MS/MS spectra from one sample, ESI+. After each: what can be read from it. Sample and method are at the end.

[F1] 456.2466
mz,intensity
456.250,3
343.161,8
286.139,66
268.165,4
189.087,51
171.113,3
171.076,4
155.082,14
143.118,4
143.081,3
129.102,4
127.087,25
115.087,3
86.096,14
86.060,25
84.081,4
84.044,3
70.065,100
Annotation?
Peaks explained: 286.139 C12H20N3O5+, 70.065 C4H8N+. Likely formula C20H33N5O7 ([M+H]+, ion C20H34N5O7+). (p = 0.94). tR 442 s.

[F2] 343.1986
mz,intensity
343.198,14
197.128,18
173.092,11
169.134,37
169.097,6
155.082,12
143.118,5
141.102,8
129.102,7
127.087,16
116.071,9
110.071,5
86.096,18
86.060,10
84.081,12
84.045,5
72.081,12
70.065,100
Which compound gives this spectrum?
Likely formula C15H26N4O5 ([M+H]+, ion C15H27N4O5+). Likely class: Polypeptides. (p = 0.91). tR 443 s.

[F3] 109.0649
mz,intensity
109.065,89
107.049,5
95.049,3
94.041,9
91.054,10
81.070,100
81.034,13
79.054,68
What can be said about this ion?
The ion is C7H9O+. (p = 1.00). tR 445 s.

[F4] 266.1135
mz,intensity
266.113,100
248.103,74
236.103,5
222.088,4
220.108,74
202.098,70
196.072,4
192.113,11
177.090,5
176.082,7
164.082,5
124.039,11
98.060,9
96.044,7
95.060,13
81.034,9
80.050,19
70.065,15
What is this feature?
Likely formula C12H15N3O4 ([M+H]+, ion C12H16N3O4+). Likely class: Carboxylic acids and derivatives. (p = 0.98). tR 448 s.

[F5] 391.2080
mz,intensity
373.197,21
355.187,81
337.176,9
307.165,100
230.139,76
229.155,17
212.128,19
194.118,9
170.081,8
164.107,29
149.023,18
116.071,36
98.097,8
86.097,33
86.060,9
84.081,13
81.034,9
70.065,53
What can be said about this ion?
Likely formula C17H30N2O8 ([M+H]+, ion C17H31N2O8+). (p = 0.96). tR 448 s.
Possible structures for C17H30N2O8 [M+H]+ (probability): CC(C)CC(NCC(=O)C(O)C(O)C(O)CO)C(=O)N1CCCC1C(=O)O (in silico) (0.15); not listed (0.85)

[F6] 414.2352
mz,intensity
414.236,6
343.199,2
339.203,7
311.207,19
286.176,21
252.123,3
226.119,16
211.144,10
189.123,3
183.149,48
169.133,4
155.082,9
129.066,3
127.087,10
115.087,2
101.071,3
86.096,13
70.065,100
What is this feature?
Likely formula C18H31N5O6 ([M+H]+, ion C18H32N5O6+). (p = 0.95). tR 451 s.

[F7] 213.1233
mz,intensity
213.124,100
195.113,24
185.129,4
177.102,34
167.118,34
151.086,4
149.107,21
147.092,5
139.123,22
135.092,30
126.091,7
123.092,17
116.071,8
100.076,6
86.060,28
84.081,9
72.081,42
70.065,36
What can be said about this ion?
Likely formula C10H16N2O3 ([M+H]+, ion C10H17N2O3+). (p = 0.82). tR 452 s.
Possible structures for C10H16N2O3 [M+H]+ (probability): staphyloamide B, CC(C)C1NC(=O)C2(O)CCCN2C1=O (0.11); CC(C)C1NC(=O)C2C(O)CCN2C1=O (0.06); CC(C)C1N=C(O)C2CCC(O)N2C1=O (in silico) (0.05); 8,8-dihydroxy-1,7-diazatricyclo[7.3.0.03,7]dodecan-2-one, O=C1C2CCCN2C(O)(O)C2CCCN12 (0.03); not listed (0.75)

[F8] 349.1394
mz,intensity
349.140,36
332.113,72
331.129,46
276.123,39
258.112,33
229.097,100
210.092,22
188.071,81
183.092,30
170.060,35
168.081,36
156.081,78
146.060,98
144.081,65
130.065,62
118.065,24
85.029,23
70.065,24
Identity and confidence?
The ion is C17H21N2O6+. (p = 1.00). tR 455 s.

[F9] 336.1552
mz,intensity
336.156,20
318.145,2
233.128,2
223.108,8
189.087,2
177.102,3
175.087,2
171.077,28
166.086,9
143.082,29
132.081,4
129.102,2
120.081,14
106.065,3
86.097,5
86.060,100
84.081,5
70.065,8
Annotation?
Fragments: 171.077 C7H11N2O3+, 143.082 C6H11N2O2+, 86.060 C4H8NO+. Likely formula C16H21N3O5 ([M+H]+, ion C16H22N3O5+). Likely class: Carboxylic acids and derivatives. (p = 0.97). tR 457 s.
Possible structures for C16H21N3O5 [M+H]+ (probability): O=C(CNC(=O)C1CC(O)CN1)NC(Cc1ccccc1)C(=O)O (in silico) (0.22); not listed (0.78)

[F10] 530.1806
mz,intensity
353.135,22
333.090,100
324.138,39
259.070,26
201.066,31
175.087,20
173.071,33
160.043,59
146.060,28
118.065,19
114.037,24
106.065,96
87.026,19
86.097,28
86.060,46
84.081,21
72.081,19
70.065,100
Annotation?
Likely formula C22H31N3O10S ([M+H]+, ion C22H32N3O10S+). (p = 0.96). tR 457 s.
Possible structures for C22H31N3O10S [M+H]+ (probability): CC1(C)SC(C(NC(=O)C(N)c2ccccc2)C(=O)OC2OC(CO)C(O)C(O)C2O)NC1C(=O)O (in silico) (0.15); not listed (0.85)

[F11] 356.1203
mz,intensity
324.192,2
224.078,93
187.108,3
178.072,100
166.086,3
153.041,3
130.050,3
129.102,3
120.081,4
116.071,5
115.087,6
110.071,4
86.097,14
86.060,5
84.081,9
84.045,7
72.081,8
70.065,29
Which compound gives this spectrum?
Likely formula C13H17N5O7 ([M+H]+, ion C13H18N5O7+). (p = 0.95). tR 458 s.
Possible structures for C13H17N5O7 [M+H]+ (probability): CC(Nc1nc(O)c2ncn(C3OC(CO)C(O)C3O)c2n1)C(=O)O (0.39); CC(C(=O)O)C12N=CN(C3OC(CO)C(O)C3O)C1=NC(=N)NC2=O (0.04); not listed (0.57)

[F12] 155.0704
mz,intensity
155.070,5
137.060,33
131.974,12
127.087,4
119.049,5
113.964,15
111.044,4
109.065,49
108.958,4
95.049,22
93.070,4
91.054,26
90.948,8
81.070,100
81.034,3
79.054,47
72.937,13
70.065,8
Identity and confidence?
Likely formula C8H10O3 ([M+H]+, ion C8H11O3+). (p = 0.85). tR 461 s.

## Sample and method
Organism or sample type: Penicillium
Acquired on: Q Exactive
Preparation in this study: Extraction with methanol-water (1:1), amitriptyline internal standard, Scherzo column, Q Exactive, positive electrospray ionization.
Method: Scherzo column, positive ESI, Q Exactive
Material: fungal Filtrate
Extract: methanol-water (1:1)
Title: Tomato Endophyte Positive Mode
